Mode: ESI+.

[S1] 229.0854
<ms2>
  <p mz="131.0465" y="4"/>
  <p mz="158.1510" y="2"/>
  <p mz="159.0430" y="6" ion="C10H7O2+"/>
  <p mz="175.0369" y="16" ion="C10H7O3+"/>
  <p mz="184.8916" y="6"/>
  <p mz="187.0399" y="9" ion="C11H7O3+"/>
  <p mz="201.0539" y="4" ion="C12H9O3+"/>
  <p mz="213.0523" y="4" ion="C13H9O3+"/>
  <p mz="214.0606" y="4"/>
  <p mz="229.0868" y="100" ion="C14H13O3+ (precursor)"/>
</ms2>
The ion is C14H13O3+. Confidence 1.00. Elutes at 731 s.

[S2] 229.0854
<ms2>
  <p mz="147.0431" y="3" ion="C9H7O2+"/>
  <p mz="159.0437" y="6" ion="C10H7O2+"/>
  <p mz="163.0371" y="3" ion="C9H7O3+"/>
  <p mz="175.0386" y="14" ion="C10H7O3+"/>
  <p mz="176.0429" y="4"/>
  <p mz="187.0431" y="9"/>
  <p mz="201.0536" y="4" ion="C12H9O3+"/>
  <p mz="213.0552" y="6" ion="C13H9O3+"/>
  <p mz="214.0637" y="5"/>
  <p mz="229.0858" y="100" ion="C14H13O3+ (precursor)"/>
</ms2>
Ion C14H13O3+, likely [M+H]+ of C14H12O3; structure open. Confidence 0.93. Elutes at 661 s.
Ranked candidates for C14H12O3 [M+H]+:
- Seselin, CC1(C)C=Cc2c(ccc3ccc(=O)oc23)O1: 19%
- Xanthyletin, CC1(C)C=Cc2cc3ccc(=O)oc3cc2O1: 11%
- none of these: 70%

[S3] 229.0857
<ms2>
  <p mz="147.0438" y="2" ion="C9H7O2+"/>
  <p mz="155.0873" y="2"/>
  <p mz="159.0441" y="4" ion="C10H7O2+"/>
  <p mz="175.0383" y="15" ion="C10H7O3+"/>
  <p mz="184.8867" y="2"/>
  <p mz="187.0401" y="5"/>
  <p mz="201.0920" y="2" ion="C13H13O2+"/>
  <p mz="213.0508" y="3"/>
  <p mz="214.0460" y="2"/>
  <p mz="229.0851" y="100" ion="C14H13O3+ (precursor)"/>
</ms2>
The ion is C14H13O3+. Confidence 1.00. Elutes at 664 s.
Ranked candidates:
- angenomalin, C=C(C)C1Cc2c(ccc3ccc(=O)oc23)O1 as [M+H]+: 14%
- 2-prop-1-en-2-yl-2,3-dihydrofuro[2,3-g]chromen-6-one, C=C(C)C1Cc2cc3oc(=O)ccc3cc2O1 as [M+H]+: 11%
- Marmesin, CC(C)(O)C1Cc2cc3ccc(=O)oc3cc2O1 as [M+H-H2O]+: 6%
- 2-prop-1-en-2-yl-2,3-dihydrofuro[3,2-c]chromen-4-one, C=C(C)C1Cc2c(c3ccccc3oc2=O)O1 as [M+H]+: 4%
- none of these: 65%

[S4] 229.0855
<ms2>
  <p mz="131.0497" y="2" ion="C9H7O+"/>
  <p mz="159.0428" y="5" ion="C10H7O2+"/>
  <p mz="175.0368" y="16" ion="C10H7O3+"/>
  <p mz="176.0424" y="3"/>
  <p mz="187.0405" y="10"/>
  <p mz="187.0750" y="5" ion="C12H11O2+"/>
  <p mz="201.0502" y="4"/>
  <p mz="202.0566" y="2"/>
  <p mz="213.0540" y="5" ion="C13H9O3+"/>
  <p mz="229.0842" y="100" ion="C14H13O3+ (precursor)"/>
</ms2>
Ion C14H13O3+, likely [M+H]+ of C14H12O3; structure open. Confidence 0.93. Elutes at 642 s.
Ranked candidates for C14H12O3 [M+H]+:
- Seselin, CC1(C)C=Cc2c(ccc3ccc(=O)oc23)O1: 19%
- Xanthyletin, CC1(C)C=Cc2cc3ccc(=O)oc3cc2O1: 11%
- none of these: 70%

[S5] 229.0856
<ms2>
  <p mz="131.0464" y="3"/>
  <p mz="147.0444" y="4" ion="C9H7O2+"/>
  <p mz="159.0426" y="6" ion="C10H7O2+"/>
  <p mz="175.0379" y="34" ion="C10H7O3+"/>
  <p mz="187.0380" y="13" ion="C11H7O3+"/>
  <p mz="187.0764" y="3"/>
  <p mz="201.0537" y="3" ion="C12H9O3+"/>
  <p mz="213.0520" y="5" ion="C13H9O3+"/>
  <p mz="214.0670" y="4"/>
  <p mz="229.0847" y="100" ion="C14H13O3+ (precursor)"/>
</ms2>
Ion C14H13O3+, likely [M+H]+ of C14H12O3; structure open. Confidence 0.93. Elutes at 654 s.
Ranked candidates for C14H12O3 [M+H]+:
- Seselin, CC1(C)C=Cc2c(ccc3ccc(=O)oc23)O1: 18%
- Xanthyletin, CC1(C)C=Cc2cc3ccc(=O)oc3cc2O1: 11%
- none of these: 71%

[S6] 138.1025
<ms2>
  <p mz="96.0763" y="3"/>
  <p mz="110.0700" y="3" ion="C5H8N3+"/>
  <p mz="121.0769" y="9" ion="C7H9N2+"/>
  <p mz="138.1023" y="100" ion="C7H12N3+ (precursor)"/>
</ms2>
Ion C7H12N3+, likely [M+H]+ of C7H11N3; structure open. Confidence 0.93. Elutes at 874 s.
Ranked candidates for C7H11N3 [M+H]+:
- 3-methyl-4-propan-2-ylidene-1H-pyrazol-5-imine, CC1=NNC(=N)C1=C(C)C: 14%
- 4,5,6,7-tetrahydro-1H-indazol-5-amine, NC1CCc2[nH]ncc2C1: 4%
- none of these: 82%

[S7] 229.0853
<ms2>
  <p mz="119.9780" y="4"/>
  <p mz="155.0849" y="2" ion="C12H11+"/>
  <p mz="159.0464" y="3"/>
  <p mz="173.0608" y="3"/>
  <p mz="175.0386" y="19" ion="C10H7O3+"/>
  <p mz="185.0596" y="3" ion="C12H9O2+"/>
  <p mz="187.0356" y="6"/>
  <p mz="201.0906" y="5" ion="C13H13O2+"/>
  <p mz="213.0477" y="2"/>
  <p mz="229.0862" y="100" ion="C14H13O3+ (precursor)"/>
</ms2>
The ion is C14H13O3+. Confidence 0.98. Elutes at 733 s.
Ranked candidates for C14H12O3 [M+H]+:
- angenomalin, C=C(C)C1Cc2c(ccc3ccc(=O)oc23)O1: 9%
- 2-prop-1-en-2-yl-2,3-dihydrofuro[2,3-g]chromen-6-one, C=C(C)C1Cc2cc3oc(=O)ccc3cc2O1: 3%
- none of these: 88%

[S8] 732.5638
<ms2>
  <p mz="262.2527" y="19" ion="C18H32N+"/>
  <p mz="280.2648" y="18" ion="C18H34NO+"/>
  <p mz="516.4803" y="7"/>
  <p mz="534.4913" y="13"/>
  <p mz="552.4988" y="50" ion="C34H66NO4+"/>
  <p mz="553.4980" y="18" ion="C38H65O2+"/>
  <p mz="570.5055" y="100" ion="C34H68NO5+"/>
  <p mz="571.4567" y="5" ion="C33H63O7+"/>
  <p mz="571.5125" y="33"/>
  <p mz="572.5107" y="10"/>
</ms2>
Ion C40H78NO10+, likely [M+H]+ of C40H77NO10; structure open. Confidence 0.97. Elutes at 673 s.

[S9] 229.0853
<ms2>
  <p mz="131.0495" y="4" ion="C9H7O+"/>
  <p mz="147.0430" y="8" ion="C9H7O2+"/>
  <p mz="159.0443" y="7" ion="C10H7O2+"/>
  <p mz="175.0391" y="27" ion="C10H7O3+"/>
  <p mz="185.0533" y="3"/>
  <p mz="187.0404" y="8"/>
  <p mz="201.0501" y="9"/>
  <p mz="213.0539" y="5" ion="C13H9O3+"/>
  <p mz="214.0596" y="4"/>
  <p mz="229.0867" y="100" ion="C14H13O3+ (precursor)"/>
</ms2>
The ion is C14H13O3+. Confidence 1.00. Elutes at 700 s.
Ranked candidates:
- Marmesin, CC(C)(O)C1Cc2cc3ccc(=O)oc3cc2O1 as [M+H-H2O]+: 7%
- 2-prop-1-en-2-yl-2,3-dihydrofuro[2,3-g]chromen-6-one, C=C(C)C1Cc2cc3oc(=O)ccc3cc2O1 as [M+H]+: 6%
- none of these: 87%

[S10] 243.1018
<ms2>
  <p mz="103.0538" y="24" ion="C8H7+"/>
  <p mz="115.0541" y="19" ion="C9H7+"/>
  <p mz="128.0589" y="29"/>
  <p mz="131.0468" y="18"/>
  <p mz="165.0694" y="19" ion="C13H9+"/>
  <p mz="175.0387" y="20" ion="C10H7O3+"/>
  <p mz="187.0504" y="11"/>
  <p mz="189.0533" y="72" ion="C11H9O3+"/>
  <p mz="201.0562" y="28"/>
  <p mz="243.1003" y="100" ion="C15H15O3+ (precursor)"/>
</ms2>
The ion is C15H15O3+. Class: Coumarins and derivatives. Confidence 0.99. Elutes at 898 s.

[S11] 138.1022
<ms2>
  <p mz="80.0483" y="5" ion="C5H6N+"/>
  <p mz="80.9482" y="4"/>
  <p mz="96.0798" y="4" ion="C6H10N+"/>
  <p mz="122.0713" y="4" ion="C6H8N3+"/>
  <p mz="122.8647" y="5"/>
  <p mz="138.1016" y="100" ion="C7H12N3+ (precursor)"/>
</ms2>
Ion C7H12N3+, likely [M+H]+ of C7H11N3; structure open. Confidence 0.92. Elutes at 873 s.
Ranked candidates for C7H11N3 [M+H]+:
- 6-methyl-1,4,5,6-tetrahydrocyclopenta[d]pyrazol-3-amine, CC1CCc2c(N)n[nH]c21: 15%
- 3-tert-butyl-1,2,4-triazacyclohexa-3,5,6-triene, CC(C)(C)C1=NC=C=NN1: 5%
- 4-propan-2-ylpyrimidin-2-amine, CC(C)c1ccnc(N)n1: 4%
- 4,5,6-trimethylpyrimidin-2-amine, Cc1nc(N)nc(C)c1C: 4%
- none of these: 72%

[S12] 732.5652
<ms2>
  <p mz="262.2511" y="15" ion="C18H32N+"/>
  <p mz="280.2636" y="13" ion="C18H34NO+"/>
  <p mz="298.2719" y="6" ion="C18H36NO2+"/>
  <p mz="534.4893" y="8" ion="C34H64NO3+"/>
  <p mz="552.5009" y="37" ion="C34H66NO4+"/>
  <p mz="553.5019" y="12"/>
  <p mz="570.5102" y="100" ion="C34H68NO5+"/>
  <p mz="571.5098" y="34" ion="C38H67O3+"/>
  <p mz="572.5142" y="8"/>
  <p mz="732.5597" y="8" ion="C40H78NO10+ (precursor)"/>
</ms2>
Ion C40H78NO10+, likely [M+H]+ of C40H77NO10; structure open. Confidence 0.98. Elutes at 671 s.

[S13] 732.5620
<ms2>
  <p mz="262.2535" y="13" ion="C18H32N+"/>
  <p mz="280.2637" y="21" ion="C18H34NO+"/>
  <p mz="298.2723" y="8" ion="C18H36NO2+"/>
  <p mz="534.4904" y="11" ion="C34H64NO3+"/>
  <p mz="552.4960" y="46" ion="C34H66NO4+"/>
  <p mz="553.5023" y="14"/>
  <p mz="570.5084" y="100" ion="C34H68NO5+"/>
  <p mz="571.5104" y="51" ion="C38H67O3+"/>
  <p mz="572.5146" y="9"/>
  <p mz="732.5610" y="12" ion="C40H78NO10+ (precursor)"/>
</ms2>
Ion C40H78NO10+, likely [M+H]+ of C40H77NO10; structure open. Confidence 0.98. Elutes at 672 s.

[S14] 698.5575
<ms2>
  <p mz="250.2517" y="11" ion="C17H32N+"/>
  <p mz="262.2526" y="100" ion="C18H32N+"/>
  <p mz="263.2587" y="13"/>
  <p mz="280.2645" y="19" ion="C18H34NO+"/>
  <p mz="500.4753" y="4"/>
  <p mz="518.4915" y="35" ion="C34H64NO2+"/>
  <p mz="519.4883" y="7" ion="C38H63+"/>
  <p mz="536.5013" y="7" ion="C34H66NO3+"/>
  <p mz="680.5435" y="35" ion="C40H74NO7+"/>
  <p mz="681.5500" y="15"/>
</ms2>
Ion C40H76NO8+, likely [M+H]+ of C40H75NO8; structure open. Class: Sphingolipids. Confidence 0.96. Elutes at 722 s.

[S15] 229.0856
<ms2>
  <p mz="155.0618" y="2"/>
  <p mz="155.0787" y="2"/>
  <p mz="159.0432" y="6" ion="C10H7O2+"/>
  <p mz="175.0392" y="27" ion="C10H7O3+"/>
  <p mz="176.0417" y="5"/>
  <p mz="187.0394" y="7" ion="C11H7O3+"/>
  <p mz="201.0547" y="3" ion="C12H9O3+"/>
  <p mz="211.0809" y="2"/>
  <p mz="213.0556" y="8" ion="C13H9O3+"/>
  <p mz="229.0849" y="100" ion="C14H13O3+ (precursor)"/>
</ms2>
Ion C14H13O3+, likely [M+H]+ of C14H12O3; structure open. Confidence 0.93. Elutes at 643 s.
Ranked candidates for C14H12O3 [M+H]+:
- Seselin, CC1(C)C=Cc2c(ccc3ccc(=O)oc23)O1: 18%
- Xanthyletin, CC1(C)C=Cc2cc3ccc(=O)oc3cc2O1: 11%
- none of these: 71%

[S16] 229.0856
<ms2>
  <p mz="159.0432" y="2" ion="C10H7O2+"/>
  <p mz="175.0376" y="10" ion="C10H7O3+"/>
  <p mz="176.0418" y="2"/>
  <p mz="186.9819" y="2"/>
  <p mz="187.0382" y="7" ion="C11H7O3+"/>
  <p mz="188.0420" y="2"/>
  <p mz="201.0549" y="2" ion="C12H9O3+"/>
  <p mz="213.0532" y="2" ion="C13H9O3+"/>
  <p mz="214.0612" y="2"/>
  <p mz="229.0855" y="100" ion="C14H13O3+ (precursor)"/>
</ms2>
The ion is C14H13O3+. Confidence 1.00. Elutes at 663 s.

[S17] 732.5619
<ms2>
  <p mz="262.2520" y="12" ion="C18H32N+"/>
  <p mz="280.2634" y="16" ion="C18H34NO+"/>
  <p mz="298.2727" y="10" ion="C18H36NO2+"/>
  <p mz="534.4853" y="8" ion="C34H64NO3+"/>
  <p mz="552.4988" y="34" ion="C34H66NO4+"/>
  <p mz="553.5032" y="13"/>
  <p mz="570.5098" y="100" ion="C34H68NO5+"/>
  <p mz="571.5123" y="30"/>
  <p mz="572.5189" y="5" ion="C34H70NO5+"/>
  <p mz="732.5638" y="7" ion="C40H78NO10+ (precursor)"/>
</ms2>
Ion C40H78NO10+, likely [M+H]+ of C40H77NO10; structure open. Confidence 0.97. Elutes at 676 s.

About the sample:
Organism: Citrus sinensis
Acquired on: maXis 4G
Preparation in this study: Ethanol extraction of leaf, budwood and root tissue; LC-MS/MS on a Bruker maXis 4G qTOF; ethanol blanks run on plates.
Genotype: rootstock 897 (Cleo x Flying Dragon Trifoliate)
Material: Roots
Setting: orchard grove
Disease rating: 4
Strain: Ruby Red scion
Extract: ethanol
Health: Sick
Project: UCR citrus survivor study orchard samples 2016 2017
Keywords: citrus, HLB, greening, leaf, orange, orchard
